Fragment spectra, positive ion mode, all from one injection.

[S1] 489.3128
big peaks [>40%]: 321.1250 [C17H22O4P+ loss of C12H24],377.1880 [C21H30O4P+ loss of C8H16]. mid-size peaks [10-40%]: 265.0623 [C13H14O4P+],433.2504 [C25H38O4P+ loss of C4H8]. small peaks [<10%]: 81.0701,95.0855,109.1011,149.0233,189.0310,447.3450,489.3152 [C29H46O4P+ (precursor)].
C29H46O4P+; most likely C29H45O4P as [M+H]+. No structure assigned. Retention time: 6.1 min.
Possible structures for C29H45O4P [M+H]+ (probability): bis(2,4-ditert-butylphenyl) methyl phosphate, COP(=O)(Oc1ccc(C(C)(C)C)cc1C(C)(C)C)Oc1ccc(C(C)(C)C)cc1C(C)(C)C 0.30 | Cc1cc(C(C)(C)C)c(OP(=O)(O)Oc2ccc(C(C)(C)C)cc2C(C)(C)C)c(C(C)(C)C)c1 (in silico) 0.08 | other 0.62

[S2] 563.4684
big peaks [>40%]: 149.0963 [C10H13O+],229.1589 [C16H21O+],247.1692 [C16H23O2+],275.1640 [C17H23O3+],517.4619 [C34H61O3+ loss of CH2O2]. mid-size peaks [10-40%]: 107.0855 [C8H11+],187.1479 [C14H19+],191.1068 [C12H15O2+],201.1639 [C15H21+],209.1172 [C12H17O3+],215.1431 [C15H19O+],219.1019 [C13H15O3+],257.1534 [C17H21O2+],293.1744 [C17H25O4+].
Composition C35H63O5+; not identified further. Retention time: 7.2 min.

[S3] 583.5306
big peaks [>40%]: 247.2420 [C18H31+],265.2523 [C18H33O+],283.2623 [C18H35O2+]. mid-size peaks [10-40%]: 81.0701 [C6H9+],83.0857 [C6H11+],85.1014 [C6H13+],95.0856 [C7H11+],97.1013 [C7H13+],109.1012 [C8H13+],121.1012 [C9H13+],135.1168 [C10H15+],149.1326 [C11H17+],163.1482 [C12H19+],411.3620.
C36H71O5+; most likely C36H70O5 as [M+H]+. No structure assigned. Likely class: Fatty Acyls. Retention time: 7.1 min.
Possible structures for C36H70O5 [M+H]+ (probability): 12-(12-hydroxyoctadecanoyloxy)octadecanoic acid, CCCCCCC(O)CCCCCCCCCCC(=O)OC(CCCCCC)CCCCCCCCCCC(=O)O 0.17 | 12-(7-hydroxyoctadecanoyloxy)octadecanoic acid, CCCCCCCCCCCC(O)CCCCCC(=O)OC(CCCCCC)CCCCCCCCCCC(=O)O 0.05 | 8-hydroxyoctadecanoyl 8-hydroxyoctadecanoate, CCCCCCCCCCC(O)CCCCCCC(=O)OC(=O)CCCCCCC(O)CCCCCCCCCC 0.03 | other 0.75

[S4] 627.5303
big peaks [>40%]: 115.0867 [C5H11N2O+]. mid-size peaks [10-40%]: 116.0707 [C5H10NO2+],337.2848 [C20H37N2O2+],355.2961 [C20H39N2O3+],627.5294 [C36H71N2O6+ (precursor)]. small peaks [<10%]: 97.0761,133.0973,141.0658,159.0765,319.2739 [C20H35N2O+],323.2691 [C19H35N2O2+],338.2689 [C20H36NO3+],341.2798,351.3002.
C36H71N2O6+; most likely C36H70N2O6 as [M+H]+. No structure assigned. Retention time: 7.3 min.

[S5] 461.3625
big peaks [>40%]: 85.1014 [C6H13+],149.0235 [C8H5O3+]. small peaks [<10%]: 83.0856,97.1014,99.1169 [C7H15+],107.0704,141.1638,167.0340 [C8H7O4+],447.3474 [C28H47O4+ loss of CH2],448.3496.
C29H49O4+; most likely C29H48O4 as [M+H]+. No structure assigned. Retention time: 6.5 min.

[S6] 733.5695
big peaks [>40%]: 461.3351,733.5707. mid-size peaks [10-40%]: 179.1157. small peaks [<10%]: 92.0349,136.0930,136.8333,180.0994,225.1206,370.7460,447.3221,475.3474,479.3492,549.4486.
No annotation. Retention time: 6.7 min.

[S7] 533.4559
big peaks [>40%]: 179.1068 [C11H15O2+],533.4548 [C34H61O4+ (precursor)]. mid-size peaks [10-40%]: 263.1639 [C16H23O3+]. small peaks [<10%]: 85.1011,89.0595,95.0490,101.0705,123.0434,137.0963 [C9H13O+],141.0543,281.1743 [C16H25O4+],421.2034,447.3458 [C28H47O4+ loss of C6H14],449.3994 [C29H53O3+ loss of C5H8O].
Best ion formula, uncertain: C34H61O4+. Retention time: 7.0 min.

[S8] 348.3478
big peaks [>40%]: 89.0598,107.0704 [C4H11O3+],163.1330 [C8H19O3+ loss of C12H27N]. mid-size peaks [10-40%]: 85.1013 [C6H13+],101.0962 [C6H13O+],145.1224 [C8H17O2+],331.3205 [C20H43O3+ loss of NH3]. small peaks [<10%]: 83.0857 [C6H11+],97.1011,99.1170,111.1168,169.1950,257.2470,275.2576 [C16H35O3+ loss of C4H11N].
C20H46NO3+; most likely C20H42O3 as [M+NH4]+. No structure assigned. Retention time: 6.1 min.
Possible structures for C20H42O3 [M+NH4]+ (probability): 1-[2-(2-butoxyethoxy)ethoxy]dodecane, CCCCCCCCCCCCOCCOCCOCCCC 0.44 | other 0.56

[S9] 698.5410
big peaks [>40%]: 89.0598 [C4H9O2+],103.0390 [C4H7O3+]. mid-size peaks [10-40%]: 85.1013 [C6H13+],87.0442 [C4H7O2+],103.0754 [C5H11O2+],133.0860 [C6H13O3+],147.0652 [C6H11O4+]. small peaks [<10%]: 83.0857 [C6H11+],97.1013 [C7H13+],117.0911 [C6H13O2+],177.1123 [C8H17O4+],235.1177 [C10H19O6+],341.3419 [C22H45O2+],698.5385 [C36H76NO11+ (precursor)].
C36H76NO11+; most likely C36H72O11 as [M+NH4]+. No structure assigned. Likely class: Carboxylic acids and derivatives. Retention time: 6.1 min.
Possible structures for C36H72O11 [M+NH4]+ (probability): CCCCCCCCCCCCCCCCCCOCCOCCOCCOCCOCCOCCOCCOCCOCC(=O)O 0.49 | other 0.51

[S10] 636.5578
big peaks [>40%]: 517.4617 [C34H61O3+ loss of C5H13NO2]. mid-size peaks [10-40%]: 163.1119 [C11H15O+],191.1067 [C12H15O2+],283.2628 [C18H35O2+]. small peaks [<10%]: 121.1012 [C9H13+],135.1169 [C10H15+],149.0963 [C10H13O+],209.1173 [C12H17O3+],219.1747 [C15H23O+],247.1693 [C16H23O2+],265.1797 [C16H25O3+],309.2783 [C20H37O2+],461.3988 [C30H53O3+ loss of C9H21NO2],545.4566.
C39H74NO5+; most likely C39H70O5 as [M+NH4]+. No structure assigned. Retention time: 7.1 min.

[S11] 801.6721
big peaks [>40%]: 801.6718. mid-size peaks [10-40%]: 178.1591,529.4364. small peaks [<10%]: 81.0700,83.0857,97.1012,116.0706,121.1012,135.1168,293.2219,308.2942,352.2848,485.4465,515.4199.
No annotation. Retention time: 6.9 min.

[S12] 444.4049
big peaks [>40%]: 203.1279 [C10H19O4+]. mid-size peaks [10-40%]: 121.1013 [C9H13+],139.1118 [C9H15O+],185.1174 [C10H17O3+]. small peaks [<10%]: 81.0701 [C6H9+],93.0699,95.0855,97.0648,97.1014,111.1169,157.1226,192.1023,315.2532,399.3643.
C26H54NO4+; most likely C26H50O4 as [M+NH4]+. No structure assigned. Likely class: Fatty Acyls. Retention time: 6.5 min.
Possible structures for C26H50O4 [M+NH4]+ (probability): Dioctyl sebacate, CCCCCCCCOC(=O)CCCCCCCCC(=O)OCCCCCCCC 0.27 | dioctan-3-yl decanedioate, CCCCCC(CC)OC(=O)CCCCCCCCC(=O)OC(CC)CCCCC 0.06 | 10-O-octan-3-yl 1-O-octyl decanedioate, CCCCCCCCOC(=O)CCCCCCCCC(=O)OC(CC)CCCCC 0.05 | bis (2ethylhexyl) sebacate, CCCCC(CC)COC(=O)CCCCCCCCC(=O)OCC(CC)CCCC 0.05 | dioctan-2-yl decanedioate, CCCCCCC(C)OC(=O)CCCCCCCCC(=O)OC(C)CCCCCC 0.04 | other 0.53

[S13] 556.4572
big peaks [>40%]: 89.0598,121.0649 [C8H9O+],133.0860,165.0912 [C10H13O2+],315.1801 [C16H27O6+],427.3058 [C24H43O6+ loss of C8H19N]. mid-size peaks [10-40%]: 135.0805 [C9H11O+],147.0806 [C10H11O+],177.1123,209.1173 [C12H17O3+],277.2159 [C18H29O2+]. small peaks [<10%]: 87.0442 [C4H7O2+],163.1118 [C11H15O+],233.1902 [C16H25O+].
C32H62NO6+; most likely C32H58O6 as [M+NH4]+. No structure assigned. Retention time: 6.0 min.
Possible structures for C32H58O6 [M+NH4]+ (probability): CC(C)(C)CC(C)(C)c1ccc(OCCOCCOCCOCCOCCO)c(C(C)(C)CC(C)(C)C)c1 (in silico) 0.06 | CCCCCCCCOCCOCCOCCOCCOCCOc1ccc(C(C)(C)CC(C)(C)C)cc1 (in silico) 0.05 | other 0.89

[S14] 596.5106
big peaks [>40%]: 89.0598,133.0859. mid-size peaks [10-40%]: 85.1013 [C6H13+],177.1121,579.4839 [C32H67O8+ loss of NH3]. small peaks [<10%]: 83.0857 [C6H11+],87.0441,97.1012 [C7H13+],111.1169 [C8H15+],117.0910 [C6H13O2+],327.2009 [C14H31O8+],341.3416,385.3678,447.3472.
C32H70NO8+; most likely C32H66O8 as [M+NH4]+. No structure assigned. Retention time: 6.2 min.
Possible structures for C32H66O8 [M+NH4]+ (probability): CCCCCCCCCCCCCCCCCCOCCOCCOCCOCCOCCOCCOCCO 0.51 | other 0.49

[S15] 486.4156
big peaks [>40%]: 85.1014 [C6H13+],101.0235 [C4H5O3+]. mid-size peaks [10-40%]: 99.0806 [C6H11O+],99.1170 [C7H15+],113.1326 [C8H17+],199.0966 [C10H15O4+],253.2892 [C18H37+],447.3469. small peaks [<10%]: 127.1482 [C9H19+],141.1639 [C10H21+],155.1796 [C11H23+],169.1952 [C12H25+],183.2109 [C13H27+],217.1075 [C10H17O5+].
C28H56NO5+; most likely C28H52O5 as [M+NH4]+. No structure assigned. Retention time: 6.5 min.

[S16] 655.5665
big peaks [>40%]: 115.0867 [C5H11N2O+]. mid-size peaks [10-40%]: 116.0708 [C5H10NO2+],365.3164 [C22H41N2O2+],655.5646 [C38H75N2O6+ (precursor)]. small peaks [<10%]: 114.0550 [C5H8NO2+],124.0871,141.0656,159.0766,347.3053 [C22H39N2O+],351.3005 [C21H39N2O2+],352.2849 [C21H38NO3+],366.3007 [C22H40NO3+],369.3120 [C21H41N2O3+],383.3273 [C22H43N2O3+].
C38H75N2O6+; most likely C38H74N2O6 as [M+H]+. No structure assigned. Likely class: Carboxylic acids and derivatives. Retention time: 6.4 min.
Possible structures for C38H74N2O6 [M+H]+ (probability): CC(C)CCCCCCCCCCCC(CC(=O)NC(CCCN)C(=O)O)OC(=O)CC(O)CCCCCCCCCCC(C)C (in silico) 0.09 | CC(C)CCCCCCCCCCCC(O)CC(=O)NC(CCCNC(=O)CC(O)CCCCCCCCCCC(C)C)C(=O)O (in silico) 0.03 | other 0.88

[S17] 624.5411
big peaks [>40%]: 89.0598,133.0859,624.5414 [C34H74NO8+ (precursor)]. mid-size peaks [10-40%]: 85.1014 [C6H13+],177.1123,327.2014 [C14H31O8+],341.3415 [C22H45O2+],579.4815 [C32H67O8+ loss of C2H7N]. small peaks [<10%]: 83.0857 [C6H11+],87.0442 [C4H7O2+],97.1013 [C7H13+],117.0910 [C6H13O2+],283.2628 [C18H35O2+],311.2953 [C20H39O2+].
C34H74NO8+; most likely C34H70O8 as [M+NH4]+. No structure assigned. Retention time: 6.3 min.
Possible structures for C34H70O8 [M+NH4]+ (probability): CCCCCCCCCCCCCCCCCCCCOCCOCCOCCOCCOCCOCCOCCO (in silico) 0.16 | CC(C)CCCC(C)CCCC(C)CCCC(C)CCOCCOCCOCCOCCOCCOCCOCCO 0.06 | other 0.78

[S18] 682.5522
big peaks [>40%]: 87.0442 [C4H7O2+]. mid-size peaks [10-40%]: 89.0598,133.0858,682.5469 [C36H76NO10+ (precursor)]. small peaks [<10%]: 83.0859,85.1016 [C6H13+],97.1012,131.0703 [C6H11O3+],177.1126,199.1689,219.1232,341.3414,497.2723,665.4568.
C36H76NO10+; most likely C36H72O10 as [M+NH4]+. No structure assigned. Retention time: 6.4 min.
Possible structures for C36H72O10 [M+NH4]+ (probability): CCCCCCCCCCCCCCCCCCOCCOCCOCCOCCOCCOCCOCCOCCOC(C)=O 0.43 | other 0.57

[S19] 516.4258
big peaks [>40%]: 327.2530 [C19H35O4+ loss of C10H23NO2],355.2846 [C21H39O4+ loss of C8H19NO2]. mid-size peaks [10-40%]: 127.1118 [C8H15O+],155.1432 [C10H19O+]. small peaks [<10%]: 81.0701 [C6H9+],85.1014 [C6H13+],95.0858 [C7H11+],109.0649,109.1013 [C8H13+],137.1324,181.0495,182.0530,183.0550,447.3474.
C29H58NO6+; most likely C29H54O6 as [M+NH4]+. No structure assigned. Retention time: 6.6 min.

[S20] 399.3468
big peaks [>40%]: 101.0598 [C5H9O2+],111.0441 [C6H7O2+],129.0547 [C6H9O3+],147.0653 [C6H11O4+]. mid-size peaks [10-40%]: 83.0493 [C5H7O+],85.1013 [C6H13+],255.1955 [C15H27O3+ loss of C9H20O]. small peaks [<10%]: 127.1483,199.0731,273.2060 [C15H29O4+ loss of C9H18].
C24H47O4+; most likely C24H46O4 as [M+H]+. No structure assigned. Likely class: Fatty Acyls. Retention time: 6.2 min.
Possible structures for C24H46O4 [M+H]+ (probability): bis(7-methyloctyl) hexanedioate, CC(C)CCCCCCOC(=O)CCCCC(=O)OCCCCCCC(C)C 0.20 | dinonyl hexanedioate, CCCCCCCCCOC(=O)CCCCC(=O)OCCCCCCCCC 0.04 | other 0.76

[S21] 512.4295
big peaks [>40%]: 89.0599,121.0649 [C8H9O+],165.0912 [C10H13O2+],271.1539 [C14H23O5+],383.2797 [C22H39O5+ loss of C8H19N],512.4329 [C30H58NO5+ (precursor)]. mid-size peaks [10-40%]: 93.0701 [C7H9+],133.0860,138.0914,156.1022 [C8H14NO2+],209.1178 [C12H17O3+],277.2164 [C18H29O2+],494.4217 [C30H56NO4+ loss of H2O]. small peaks [<10%]: 177.1124.
Composition C30H58NO5+; not identified further. Retention time: 6.1 min.

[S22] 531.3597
big peaks [>40%]: 251.0468 [C12H12O4P+],307.1090 [C16H20O4P+],363.1724 [C20H28O4P+ loss of C12H24]. mid-size peaks [10-40%]: 419.2350 [C24H36O4P+ loss of C8H16],475.2975 [C28H44O4P+ loss of C4H8]. small peaks [<10%]: 531.3622 [C32H52O4P+ (precursor)].
C32H52O4P+; most likely C32H51O4P as [M+H]+. No structure assigned. Retention time: 6.4 min.
Possible structures for C32H51O4P [M+H]+ (probability): CCCCOP(=O)(Oc1ccc(C(C)(C)C)cc1C(C)(C)C)Oc1ccc(C(C)(C)C)cc1C(C)(C)C (in silico) 0.16 | other 0.84

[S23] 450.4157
big peaks [>40%]: 85.1013 [C6H13+]. mid-size peaks [10-40%]: 89.0598,99.1168 [C7H15+],113.1325 [C8H17+],117.0911 [C6H13O2+],183.2108 [C13H27+],405.3174,433.3883 [C25H53O5+ loss of NH3],447.3462,450.4105 [C25H56NO5+ (precursor)]. small peaks [<10%]: 83.0858 [C6H11+],127.1480 [C9H19+],241.2528 [C16H33O+],299.2937.
C25H56NO5+; most likely C25H52O5 as [M+NH4]+. No structure assigned. Retention time: 6.1 min.
Possible structures for C25H52O5 [M+NH4]+ (probability): CCCCCCCCCCCCCOCC(C)OCC(C)OCC(C)OCC(C)O (in silico) 0.17 | CC(C)CCCCCCCCCCOCC(C)OCC(C)OCC(C)OCC(C)O (in silico) 0.03 | other 0.80

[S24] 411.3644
big peaks [>40%]: 121.0648 [C8H9O+],411.3643 [C29H47O+ (precursor)]. mid-size peaks [10-40%]: 81.0701 [C6H9+],83.0856 [C6H11+],95.0856 [C7H11+],97.1012 [C7H13+],109.1013 [C8H13+]. small peaks [<10%]: 85.1013 [C6H13+],111.1169 [C8H15+],123.1168 [C9H15+],135.0804 [C9H11O+],137.1328,147.0806 [C10H11O+],161.0961 [C11H13O+].
Composition C29H47O+; not identified further. Retention time: 7.1 min.
Possible structures for C29H46O [M+H]+ (probability): stigmast-1,4-dien-3-one, CCC(CCC(C)C1CCC2C3CCC4=CC(=O)C=CC4(C)C3CCC12C)C(C)C 0.40 | 5DFB5B8A-B23B-476A-A16D-E3081D5A7195, CCC(CCC(C)C1CCC2C3CCC4=CC=CC(=O)C4(C)C3CCC12C)C(C)C 0.04 | other 0.56

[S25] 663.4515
big peaks [>40%]: 383.1409 [C22H24O4P+],439.2036 [C26H32O4P+],495.2660 [C30H40O4P+ loss of C12H24],551.3285 [C34H48O4P+ loss of C8H16]. mid-size peaks [10-40%]: 327.0778,607.3914 [C38H56O4P+ loss of C4H8]. small peaks [<10%]: 137.0685,147.1168,251.0457,309.2786,310.2808,391.2565.
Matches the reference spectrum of Tris(2,4-di-tert-butylphenyl)phosphate. Formula C42H63O4P, ion [M+H]+, structure CC(C)(C)c1ccc(OP(=O)(Oc2ccc(C(C)(C)C)cc2C(C)(C)C)Oc2ccc(C(C)(C)C)cc2C(C)(C)C)c(C(C)(C)C)c1. Retention time: 6.1 min.

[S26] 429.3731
big peaks [>40%]: 429.3739 [C29H49O2+ (precursor)]. mid-size peaks [10-40%]: 81.0701 [C6H9+],95.0857 [C7H11+],411.3592. small peaks [<10%]: 83.0859 [C6H11+],97.1013 [C7H13+],107.0856 [C8H11+],109.1013 [C8H13+],123.1168 [C9H15+],147.1173 [C11H15+],159.1174 [C12H15+],175.0584,189.0733,203.0890.
C29H49O2+; most likely C29H48O2 as [M+H]+. No structure assigned. Retention time: 6.4 min.
Possible structures for C29H48O2 [M+H]+ (probability): CCC(CCC(C)C1CCC2C3C(=O)C=C4CC(O)CCC4(C)C3CCC12C)C(C)C 0.46 | Stigmastane-3,6-dione, CCC(CCC(C)C1CCC2C3CC(=O)C4CC(=O)CCC4(C)C3CCC12C)C(C)C 0.08 | CCC(CCC(C)C1CCC2C3C(C=O)=C4CC(O)CCC4(C)C3CCC12C)C(C)C 0.04 | CCC(CCC(C)C1CCC2C3C(=O)C(=O)C4CCCCC4(C)C3CCC12C)C(C)C 0.03 | other 0.39

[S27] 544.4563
big peaks [>40%]: 355.2845 [C21H39O4+ loss of C10H23NO2],383.3159 [C23H43O4+ loss of C8H19NO2]. mid-size peaks [10-40%]: 81.0701 [C6H9+],95.0856 [C7H11+],127.1118 [C8H15O+],155.1431 [C10H19O+]. small peaks [<10%]: 85.1013 [C6H13+],109.1013 [C8H13+],137.1325,327.2542,447.3456.
C31H62NO6+; most likely C31H58O6 as [M+NH4]+. No structure assigned. Retention time: 7.0 min.

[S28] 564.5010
big peaks [>40%]: 209.1173 [C12H17O3+],221.1176 [C13H17O3+],277.1796 [C17H25O3+],295.1899 [C17H27O4+]. mid-size peaks [10-40%]: 85.0286 [C4H5O2+],133.1012 [C10H13+],147.1171 [C11H15+],161.0958 [C11H13O+],175.1124 [C12H15O+],179.1065 [C11H15O2+],193.1224 [C12H17O2+],203.1069 [C13H15O2+],249.1842 [C16H25O2+],547.4730 [C35H63O4+ loss of NH3].
C35H66NO4+; most likely C35H62O4 as [M+NH4]+. No structure assigned. Retention time: 6.6 min.

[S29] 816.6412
big peaks [>40%]: 89.0598 [C4H9O2+],133.0859 [C6H13O3+]. mid-size peaks [10-40%]: 85.1013 [C6H13+],87.0442 [C4H7O2+],117.0910 [C6H13O2+],177.1122 [C8H17O4+]. small peaks [<10%]: 83.0857 [C6H11+],97.1012 [C7H13+],111.1169 [C8H15+],131.0703,221.1387,341.3417 [C22H45O2+],799.6149,816.6427 [C42H90NO13+ (precursor)].
C42H90NO13+; most likely C42H86O13 as [M+NH4]+. No structure assigned. Retention time: 6.2 min.
Possible structures for C42H86O13 [M+NH4]+ (probability): CCCCCCCCCCCCCCCCCCOCCOCCOCCOCCOCCOCCOCCOCCOCCOCCOCCOCCO 0.30 | other 0.70

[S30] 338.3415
big peaks [>40%]: 83.0857 [C6H11+],97.1013 [C7H13+],338.3416 [C22H44NO+ (precursor)]. mid-size peaks [10-40%]: 81.0701 [C6H9+],95.0856 [C7H11+],100.0757 [C5H10NO+],109.1012 [C8H13+],111.1169 [C8H15+],114.0914 [C6H12NO+],121.1013 [C9H13+],135.1169 [C10H15+],149.1326 [C11H17+ loss of C11H27NO],303.3041 [C22H39+ loss of H2O + NH3],321.3150 [C22H41O+ loss of NH3].
C22H44NO+; most likely C22H43NO as [M+H]+. No structure assigned. Retention time: 6.2 min.

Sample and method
Organism: Amycolatopsis
Acquired on: Q-Exactive
Preparation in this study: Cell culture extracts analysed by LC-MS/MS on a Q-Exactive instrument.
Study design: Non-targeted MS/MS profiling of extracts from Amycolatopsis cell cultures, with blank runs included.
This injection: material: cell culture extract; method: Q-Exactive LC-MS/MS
Data set: Amycolatopsis Extracts
Keywords: Amycolatopsis, LC-MS/MS, extracts
